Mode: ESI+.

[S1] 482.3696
115.087:49[C5H11N2O+] 117.102:8[C5H13N2O+] 127.087:6[C6H11N2O+] 155.082:3 170.191:100[C11H24N+] 171.194:11 172.108:28[C7H14N3O2+] 177.163:3 195.174:17[C13H23O+] 196.177:4 214.118:10[C9H16N3O3+] 214.154:3 252.195:3 253.164:4[C12H21N4O2+] 266.129:6 266.247:14[C17H32NO+] 267.250:3 269.258:17[C16H33N2O+] 270.261:4 294.241:4 311.268:27[C18H35N2O2+] 312.272:6 313.189:6[C14H25N4O4+] 368.291:6[C20H38N3O3+] 383.301:14[C20H39N4O3+ (C5H9NO lost)] 465.342:11[C25H45N4O4+ (NH3 lost)] 466.341:5[C24H44N5O4+ (CH4 lost)] 482.369:29[C25H48N5O4+ precursor]
Identity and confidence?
Likely formula C25H47N5O4 ([M+H]+, ion C25H48N5O4+). Class: Carboxylic acids and derivatives. (p = 0.98). Observed at 5.3 min.
Ranked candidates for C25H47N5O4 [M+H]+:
Rhodopeptin C1, CCC(C)CCCCCCC1CC(=O)NCC(=O)NC(CCCN)C(=O)NC(C(C)C)C(=O)N1, p=12%
something else, p=88%

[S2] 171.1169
52.065:5 85.932:5 91.054:14[C7H7+ (C6H8 lost)] 105.069:5[C8H9+ (C5H6 lost)] 107.024:5 108.996:6 115.055:10[C9H7+ (C4H8 lost)] 116.060:11 123.874:5 126.048:5 127.054:15[C10H7+ (C3H8 lost)] 128.063:100 129.067:20 130.081:6 132.065:6 140.049:5 141.070:68[C11H9+ (C2H6 lost)] 142.078:61 143.084:32[C11H11+ (C2H4 lost)] 144.086:9 145.064:19 153.075:5 154.076:6 155.061:29 155.087:10[C12H11+ (CH4 lost)] 157.054:5 164.048:5 168.070:5
Annotation?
Composition C13H15+; not identified further. (p = 1.00). Observed at 5.3 min.

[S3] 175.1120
75.911:10 90.904:10 91.056:41[C7H7+ (C5H8O lost)] 103.054:26[C8H7+ (C4H8O lost)] 105.071:32[C8H9+ (C4H6O lost)] 107.047:11 110.072:10 115.052:23 116.058:15 117.072:9 119.053:11 127.051:15 128.060:53 129.071:21[C10H9+ (C2H6O lost)] 129.096:9 130.075:10 131.051:15[C9H7O+ (C3H8 lost)] 131.086:16[C10H11+ (C2H4O lost)] 133.063:38[C9H9O+ (C3H6 lost)] 140.008:9 141.070:52[C11H9+ (CH6O lost)] 142.077:100 143.083:24 145.085:11 155.077:11 157.106:14 158.025:11 159.054:10
Identity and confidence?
Composition C12H15O+; not identified further. (p = 1.00). Observed at 5.8 min.

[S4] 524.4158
84.082:13[C5H10N+] 117.101:7[C5H13N2O+] 129.102:89[C6H13N2O+] 130.106:11 183.147:7 186.123:30[C8H16N3O2+] 187.126:8 198.221:100[C13H28N+] 199.225:16 200.176:6[C10H22N3O+] 205.194:5[C15H25+] 223.206:9[C15H27O+] 228.133:22[C10H18N3O3+] 240.234:6[C15H30NO+] 257.196:8[C12H25N4O2+] 267.180:5[C13H23N4O2+] 294.277:17[C19H36NO+] 297.289:18[C18H37N2O+] 309.195:5[C15H25N4O3+] 327.201:9[C15H27N4O4+] 339.298:42[C20H39N2O2+] 340.300:9 396.322:11 425.347:19[C23H45N4O3+ (C5H9NO lost)] 426.350:9 506.403:9[C28H52N5O3+ (H2O lost)] 507.399:8 524.416:54[C28H54N5O4+ precursor]
Which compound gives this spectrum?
Likely formula C28H53N5O4 ([M+H]+, ion C28H54N5O4+). (p = 0.98). Observed at 5.8 min.

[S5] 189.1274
77.038:21[C6H5+] 91.055:32[C7H7+ (C6H10O lost)] 93.069:13[C7H9+ (C6H8O lost)] 102.970:12 103.054:38[C8H7+ (C5H10O lost)] 104.053:12 105.035:15[C7H5O+ (C6H12 lost)] 105.070:86[C8H9+ (C5H8O lost)] 106.073:20 115.027:16 115.058:50 117.069:19[C9H9+ (C4H8O lost)] 119.050:19[C8H7O+ (C5H10 lost)] 128.063:100 129.069:34 130.076:22 131.083:25 132.051:12 133.065:51[C9H9O+ (C4H8 lost)] 134.072:17 141.069:70[C11H9+ (C2H8O lost)] 142.076:21 143.086:50[C11H11+ (C2H6O lost)] 145.064:21[C10H9O+ (C3H8 lost)] 152.097:12 155.061:19 156.093:19 159.081:12[C11H11O+ (C2H6 lost)]
Best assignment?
Composition C13H17O+; not identified further. (p = 0.99). Observed at 6.2 min.

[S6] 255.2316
79.053:15[C6H7+] 81.071:48[C6H9+] 82.075:16 85.105:18 91.054:15[C7H7+] 93.070:71[C7H9+] 95.087:66[C7H11+] 96.090:14 97.067:26[C6H9O+] 97.102:22[C7H13+] 107.086:100[C8H11+] 109.101:45[C8H13+] 111.081:37[C7H11O+] 111.118:22[C8H15+] 113.102:15 121.100:20[C9H13+] 122.105:36 123.118:24[C9H15+] 125.097:23[C8H13O+] 127.081:15 135.090:14 135.115:34[C10H15+] 149.133:29 153.120:16 163.148:18 177.160:18 211.118:18 213.136:24
Which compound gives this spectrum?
Composition C16H31O2+; not identified further. (p = 1.00). Observed at 6.5 min.

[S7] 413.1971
123.088:11 130.062:8 132.063:7 149.107:27 163.123:47 164.129:71[C7H18NO3+] 165.138:100 165.183:9 166.144:15 185.126:9 232.250:8 247.087:11 247.180:8 248.097:27 249.067:70 249.107:9[C18H14F+] 250.068:30 251.082:13 284.087:18[C20H11FN+] 285.092:9[C17H14FO3+] 326.169:7 338.112:8 353.697:7 354.149:16[C21H21FNO3+ (CH5N3 lost)] 355.155:17[C19H20FN4O2+ (C3H6O lost)] 380.194:13[C22H26N3O3+ (FN lost)] 395.185:81[C22H24FN4O2+ (H2O lost)] 396.188:24
Which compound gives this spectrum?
Ion C22H26FN4O3+; neutral C22H25FN4O3, RDBE 12; structure open. Observed at 6.6 min.

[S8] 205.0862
91.057:12 93.069:8[C7H9+] 96.940:11 105.067:9 107.061:11 107.081:10 115.089:12 118.059:11 121.028:26[C7H5O2+ (C5H8O lost)] 121.043:12 122.026:7 139.998:9 149.023:100[C8H5O3+ (C4H8 lost)] 149.058:12[C9H9O2+ (C3H4O lost)] 150.026:40 151.047:6 158.082:7 160.096:12 162.104:7 176.975:14 178.071:8 191.138:5 203.086:8 203.106:9
What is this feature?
Composition C12H13O3+; not identified further. (p = 0.96). Observed at 7.1 min.

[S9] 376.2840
95.085:3[C7H11+] 103.054:4[C8H7+] 120.081:100[C8H10N+] 121.083:11 131.049:4[C9H7O+] 149.059:6[C9H9O2+] 166.086:22[C9H12NO2+]
What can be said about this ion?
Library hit: N-Tetradecanoylphenylalanine; C23H37NO3; [M+H]+; CCCCCCCCCCCCCC(=O)NC(Cc1ccccc1)C(=O)O. The spectrum does not place double bonds or branches. Observed at 7.8 min.

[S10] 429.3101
95.082:3 109.103:3 111.046:3 118.062:3 123.114:3 130.065:9[C9H8N+] 131.075:3 132.079:4 139.115:2 142.065:4[C10H8N+] 144.045:3 144.085:4 144.120:2 146.060:31[C9H8NO+] 147.063:4 159.092:30[C10H11N2+] 160.088:6 170.064:4 175.113:3 181.049:2 188.071:100[C11H10NO2+] 189.073:10 205.096:10[C11H13N2O2+] 206.104:3 215.178:3 255.150:3 270.113:3 324.328:4
Which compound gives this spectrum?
Likely formula C26H40N2O3 ([M+H]+, ion C26H41N2O3+). Class: Carboxylic acids and derivatives. (p = 0.96). Observed at 7.9 min.
Ranked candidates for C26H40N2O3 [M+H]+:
3-(1H-indol-3-yl)-2-(pentadecanoylamino)propanoic acid, CCCCCCCCCCCCCCC(=O)NC(Cc1c[nH]c2ccccc12)C(=O)O (in silico), p=12%
something else, p=88%

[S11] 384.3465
86.063:17 86.097:22[C5H12N+] 95.082:20 97.099:19[C7H13+] 100.075:38[C5H10NO+] 107.086:26[C8H11+] 109.101:18[C8H13+] 111.080:33[C7H11O+] 114.091:30[C6H12NO+] 123.118:19[C9H15+] 128.107:23[C7H14NO+] 132.103:54[C6H14NO2+] 135.115:47 137.134:30[C10H17+] 139.113:22[C9H15O+] 149.132:18[C11H17+] 156.137:18[C9H18NO+] 163.144:17 167.149:20 184.162:18 214.254:23[C14H32N+] 254.242:17 303.310:26 304.297:25[C21H38N+ (C2H8O3 lost)] 321.317:30[C22H41O+ (CH5NO2 lost)] 322.339:17 338.339:100[C22H44NO+ (CH2O2 lost)] 382.437:90
Annotation?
Composition C23H46NO3+; not identified further. (p = 0.97). Observed at 8.7 min.

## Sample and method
Source given for the study: environmental samples
Acquired on: maXis
Preparation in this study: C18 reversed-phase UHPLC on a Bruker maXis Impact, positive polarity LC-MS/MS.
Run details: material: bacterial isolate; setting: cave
Study: Cave Bacteria Metabolic Profiling
